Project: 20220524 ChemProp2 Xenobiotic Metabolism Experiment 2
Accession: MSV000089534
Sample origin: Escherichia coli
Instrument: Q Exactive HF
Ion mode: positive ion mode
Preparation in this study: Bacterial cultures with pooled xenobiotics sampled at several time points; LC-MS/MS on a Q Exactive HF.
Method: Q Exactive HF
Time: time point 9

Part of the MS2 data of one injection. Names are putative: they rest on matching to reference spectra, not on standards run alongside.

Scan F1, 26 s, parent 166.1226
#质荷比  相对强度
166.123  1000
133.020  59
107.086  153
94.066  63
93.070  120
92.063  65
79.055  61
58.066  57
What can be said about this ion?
The ion is C10H16NO+. Confidence 1.00.
Fragment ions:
  166.123 C10H16NO+ precursor
  107.086 C8H11+ (C2H5NO lost)
  93.070 C7H9+ (C3H7NO lost)
  92.063 C7H8+•
  79.055 C6H7+ (C4H9NO lost)
  58.066 C3H8N+

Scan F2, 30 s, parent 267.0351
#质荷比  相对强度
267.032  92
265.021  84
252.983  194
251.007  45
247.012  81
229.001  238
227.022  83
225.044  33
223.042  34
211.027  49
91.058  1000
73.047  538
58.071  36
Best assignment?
Unknown.

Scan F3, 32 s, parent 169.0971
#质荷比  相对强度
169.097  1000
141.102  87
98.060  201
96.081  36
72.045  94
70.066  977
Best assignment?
The ion is C8H13N2O2+. Class: Carboxylic acids and derivatives. May be an in-source fragment. Confidence 1.00.
Fragment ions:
  169.097 C8H13N2O2+ precursor
  141.102 C7H13N2O+ (CO lost)
  98.060 C5H8NO+ (C3H5NO lost)
  72.045 C3H6NO+ (C5H7NO lost)
  70.066 C4H8N+ (C4H5NO2 lost)

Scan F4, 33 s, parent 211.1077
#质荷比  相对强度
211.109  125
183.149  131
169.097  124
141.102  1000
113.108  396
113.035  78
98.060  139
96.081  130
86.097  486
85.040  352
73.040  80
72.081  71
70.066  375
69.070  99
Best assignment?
The ion is C10H15N2O3+. Class: Carboxylic acids and derivatives. Confidence 0.99.
Fragment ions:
  211.109 C10H15N2O3+ precursor
  169.097 C8H13N2O2+ (C2H2O lost)
  141.102 C7H13N2O+ (C3H2O2 lost)
  113.108 C6H13N2+ (C4H2O3 lost)
  113.035 C4H5N2O2+ (C6H10O lost)
  98.060 C5H8NO+
  96.081 C6H10N+
  86.097 C5H12N+
  85.040 C3H5N2O+
  73.040 C2H5N2O+
  72.081 C4H10N+
  70.066 C4H8N+
  69.070 C5H9+

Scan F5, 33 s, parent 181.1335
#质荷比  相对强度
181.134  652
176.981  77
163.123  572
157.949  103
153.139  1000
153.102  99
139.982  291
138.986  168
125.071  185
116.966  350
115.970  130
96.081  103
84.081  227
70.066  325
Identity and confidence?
The ion is C10H17N2O+. Confidence 0.99.
Fragment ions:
  181.134 C10H17N2O+ precursor
  163.123 C10H15N2+ (H2O lost)
  153.139 C9H17N2+ (CO lost)
  153.102 C8H13N2O+ (C2H4 lost)
  125.071 C6H9N2O+ (C4H8 lost)
  96.081 C6H10N+ (C4H7NO lost)
  84.081 C5H10N+ (C5H7NO lost)
  70.066 C4H8N+

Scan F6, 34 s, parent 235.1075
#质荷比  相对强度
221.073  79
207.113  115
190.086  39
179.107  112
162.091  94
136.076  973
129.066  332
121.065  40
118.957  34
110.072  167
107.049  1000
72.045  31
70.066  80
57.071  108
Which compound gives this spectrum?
The ion is C12H15N2O3+. Class: Carboxylic acids and derivatives. Confidence 1.00.
Fragment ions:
  207.113 C11H15N2O2+ (CO lost)
  179.107 C11H15O2+ (CN2O lost)
  162.091 C10H12NO+ (C2H3NO2 lost)
  136.076 C8H10NO+ (C4H5NO2 lost)
  129.066 C5H9N2O2+
  107.049 C7H7O+
  70.066 C4H8N+
  57.071 C4H9+

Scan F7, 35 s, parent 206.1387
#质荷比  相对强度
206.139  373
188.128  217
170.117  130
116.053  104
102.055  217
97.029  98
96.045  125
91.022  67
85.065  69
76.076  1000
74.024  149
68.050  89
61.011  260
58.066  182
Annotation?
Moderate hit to Dexpanthenol, CC(C)(CO)C(O)C(=O)NCCCO; C9H19NO4 as [M+H]+. The formula is firmer than the structure.
Fragment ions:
  206.139 C9H20NO4+ precursor
  188.128 C9H18NO3+ (H2O lost)
  170.117 C9H16NO2+ (2 H2O lost)
  102.055 C4H8NO2+
  85.065 C5H9O+
  76.076 C3H10NO+
  74.024 C2H4NO2+
  58.066 C3H8N+

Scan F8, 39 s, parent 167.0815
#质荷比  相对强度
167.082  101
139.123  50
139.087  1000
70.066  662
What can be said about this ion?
The ion is C8H11N2O2+. Confidence 0.99.
Fragment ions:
  167.082 C8H11N2O2+ precursor
  139.087 C7H11N2O+ (CO lost)
  70.066 C4H8N+ (C4H3NO2 lost)
Ranked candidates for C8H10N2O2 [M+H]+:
  29% C=C1NC(=O)C2CCCN2C1=O
  71% other

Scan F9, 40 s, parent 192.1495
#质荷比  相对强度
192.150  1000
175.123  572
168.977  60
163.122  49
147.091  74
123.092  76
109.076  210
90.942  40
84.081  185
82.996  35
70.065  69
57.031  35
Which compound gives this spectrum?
Likely formula C11H17N3 ([M+H]+, ion C11H18N3+). Confidence 0.99.
Fragment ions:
  192.150 C11H18N3+ precursor
  175.123 C11H15N2+ (NH3 lost)
  147.091 C9H11N2+ (C2H7N lost)
  123.092 C7H11N2+ (C4H7N lost)
  109.076 C6H9N2+ (C5H9N lost)
  84.081 C5H10N+
  70.065 C4H8N+

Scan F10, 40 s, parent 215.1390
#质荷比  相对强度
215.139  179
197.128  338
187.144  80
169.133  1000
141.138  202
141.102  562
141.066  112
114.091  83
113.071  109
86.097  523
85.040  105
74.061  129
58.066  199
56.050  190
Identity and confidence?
Likely formula C10H18N2O3 ([M+H]+, ion C10H19N2O3+). Confidence 0.99.
Fragment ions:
  215.139 C10H19N2O3+ precursor
  197.128 C10H17N2O2+ (H2O lost)
  187.144 C9H19N2O2+ (CO lost)
  169.133 C9H17N2O+ (CH2O2 lost)
  141.138 C8H17N2+ (C2H2O3 lost)
  141.102 C7H13N2O+ (C3H6O2 lost)
  141.066 C6H9N2O2+ (C4H10O lost)
  114.091 C6H12NO+
  113.071 C5H9N2O+
  86.097 C5H12N+
  85.040 C3H5N2O+
  74.061 C3H8NO+
  58.066 C3H8N+
  56.050 C3H6N+
Ranked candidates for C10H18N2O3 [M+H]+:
  20% CC(C)CC1NC(=O)C(C(C)O)NC1=O
  8% 3-butan-2-yl-6-(1-hydroxyethyl)piperazine-2,5-dione, CCC(C)C1NC(=O)C(C(C)O)NC1=O (in silico)
  72% other

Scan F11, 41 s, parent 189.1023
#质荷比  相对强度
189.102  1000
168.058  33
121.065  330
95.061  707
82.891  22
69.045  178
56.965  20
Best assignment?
Likely formula C11H12N2O ([M+H]+, ion C11H13N2O+). Confidence 0.73.
Fragment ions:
  189.102 C11H13N2O+ precursor
  121.065 C8H9O+ (C3H4N2 lost)
  95.061 C5H7N2+ (C6H6O lost)
  69.045 C3H5N2+

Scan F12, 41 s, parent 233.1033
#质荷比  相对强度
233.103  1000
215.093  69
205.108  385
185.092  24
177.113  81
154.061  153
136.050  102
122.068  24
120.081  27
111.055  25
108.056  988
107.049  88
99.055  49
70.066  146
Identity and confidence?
The ion is C11H13N4O2+. Class: Carboxylic acids and derivatives. Confidence 1.00.
Fragment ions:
  233.103 C11H13N4O2+ precursor
  215.093 C11H11N4O+ (H2O lost)
  205.108 C10H13N4O+ (CO lost)
  154.061 C6H8N3O2+ (C5H5N lost)
  136.050 C6H6N3O+ (C5H7NO lost)
  108.056 C5H6N3+
  107.049 C7H7O+
  99.055 C4H7N2O+
  70.066 C4H8N+

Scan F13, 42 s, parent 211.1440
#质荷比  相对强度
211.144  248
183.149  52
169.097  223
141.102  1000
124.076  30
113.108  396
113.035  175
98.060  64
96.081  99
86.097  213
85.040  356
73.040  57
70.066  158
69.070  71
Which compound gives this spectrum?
Likely formula C11H18N2O2 ([M+H]+, ion C11H19N2O2+). Class: Carboxylic acids and derivatives. Confidence 0.97.
Fragment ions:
  211.144 C11H19N2O2+ precursor
  183.149 C10H19N2O+ (CO lost)
  169.097 C8H13N2O2+ (C3H6 lost)
  141.102 C7H13N2O+ (C4H6O lost)
  113.108 C6H13N2+ (C5H6O2 lost)
  113.035 C4H5N2O2+ (C7H14 lost)
  98.060 C5H8NO+
  96.081 C6H10N+
  86.097 C5H12N+
  85.040 C3H5N2O+
  73.040 C2H5N2O+
  70.066 C4H8N+
  69.070 C5H9+
Ranked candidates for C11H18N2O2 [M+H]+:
  22% Cyclo(proline-leucine), CC(C)CC1NC(=O)C2CCCN2C1=O
  78% other

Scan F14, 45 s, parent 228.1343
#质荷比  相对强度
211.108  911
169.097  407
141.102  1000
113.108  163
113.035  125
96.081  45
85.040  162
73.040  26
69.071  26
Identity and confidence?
Likely formula C10H17N3O3 ([M+H]+, ion C10H18N3O3+). Class: Carboxylic acids and derivatives. Confidence 0.90.
Fragment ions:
  211.108 C10H15N2O3+ (NH3 lost)
  169.097 C8H13N2O2+ (C2H5NO lost)
  141.102 C7H13N2O+ (C3H5NO2 lost)
  113.108 C6H13N2+
  113.035 C4H5N2O2+
  96.081 C6H10N+
  85.040 C3H5N2O+
Ranked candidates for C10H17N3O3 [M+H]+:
  39% Cordycedipeptide A, CCC(C)C1NC(=O)C(CC(N)=O)NC1=O
  20% CC(C)CC1NC(=O)C(CC(N)=O)NC1=O
  41% other

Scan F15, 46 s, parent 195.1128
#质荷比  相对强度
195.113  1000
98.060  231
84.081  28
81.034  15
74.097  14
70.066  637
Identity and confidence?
The ion is C10H15N2O2+. Confidence 1.00.
Fragment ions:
  195.113 C10H15N2O2+ precursor
  98.060 C5H8NO+ (C5H7NO lost)
  84.081 C5H10N+
  70.066 C4H8N+

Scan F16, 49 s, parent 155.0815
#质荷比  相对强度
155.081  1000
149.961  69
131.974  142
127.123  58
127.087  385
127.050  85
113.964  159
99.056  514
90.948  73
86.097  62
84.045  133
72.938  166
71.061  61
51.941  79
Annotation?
The ion is C7H11N2O2+. Confidence 0.99.
Fragment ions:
  155.081 C7H11N2O2+ precursor
  127.087 C6H11N2O+ (CO lost)
  127.050 C5H7N2O2+ (C2H4 lost)
  99.056 C4H7N2O+ (C3H4O lost)
  84.045 C4H6NO+ (C3H5NO lost)
  71.061 C3H7N2+ (C4H4O2 lost)

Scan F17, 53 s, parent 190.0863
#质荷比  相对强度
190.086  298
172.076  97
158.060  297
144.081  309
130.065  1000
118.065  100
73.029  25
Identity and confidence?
Likely formula C11H11NO2 ([M+H]+, ion C11H12NO2+). Confidence 0.89.
Fragment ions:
  190.086 C11H12NO2+ precursor
  172.076 C11H10NO+ (H2O lost)
  158.060 C10H8NO+ (CH4O lost)
  144.081 C10H10N+ (CH2O2 lost)
  130.065 C9H8N+ (C2H4O2 lost)
  118.065 C8H8N+ (C3H4O2 lost)
Ranked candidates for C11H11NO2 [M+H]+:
  20% 2-hydroxy-3-(1H-indol-3-yl)propanal, O=CC(O)Cc1c[nH]c2ccccc12
  5% 2-hydroxy-3-(1H-indol-2-yl)propanal, O=CC(O)Cc1cc2ccccc2[nH]1
  75% other

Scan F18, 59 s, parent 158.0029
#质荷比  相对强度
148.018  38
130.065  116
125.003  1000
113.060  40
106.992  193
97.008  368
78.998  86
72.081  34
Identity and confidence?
No annotation.

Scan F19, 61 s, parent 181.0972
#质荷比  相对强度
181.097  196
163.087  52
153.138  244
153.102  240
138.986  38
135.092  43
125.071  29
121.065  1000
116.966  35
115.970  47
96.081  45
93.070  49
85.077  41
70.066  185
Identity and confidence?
The ion is C9H13N2O2+. Confidence 1.00.
Fragment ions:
  181.097 C9H13N2O2+ precursor
  163.087 C9H11N2O+ (H2O lost)
  153.102 C8H13N2O+ (CO lost)
  135.092 C8H11N2+ (CH2O2 lost)
  121.065 C8H9O+ (CH4N2O lost)
  96.081 C6H10N+ (C3H3NO2 lost)
  93.070 C7H9+ (C2H4N2O2 lost)
  85.077 C4H9N2+ (C5H4O2 lost)
  70.066 C4H8N+

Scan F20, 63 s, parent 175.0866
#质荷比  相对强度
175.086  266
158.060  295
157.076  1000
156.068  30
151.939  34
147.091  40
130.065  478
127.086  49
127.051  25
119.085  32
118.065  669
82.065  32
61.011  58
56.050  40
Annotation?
The ion is C10H11N2O+. May be an in-source fragment. Confidence 1.00.
Fragment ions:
  175.086 C10H11N2O+ precursor
  158.060 C10H8NO+ (NH3 lost)
  157.076 C10H9N2+ (H2O lost)
  147.091 C9H11N2+ (CO lost)
  130.065 C9H8N+ (CH3NO lost)
  118.065 C8H8N+ (C2H3NO lost)
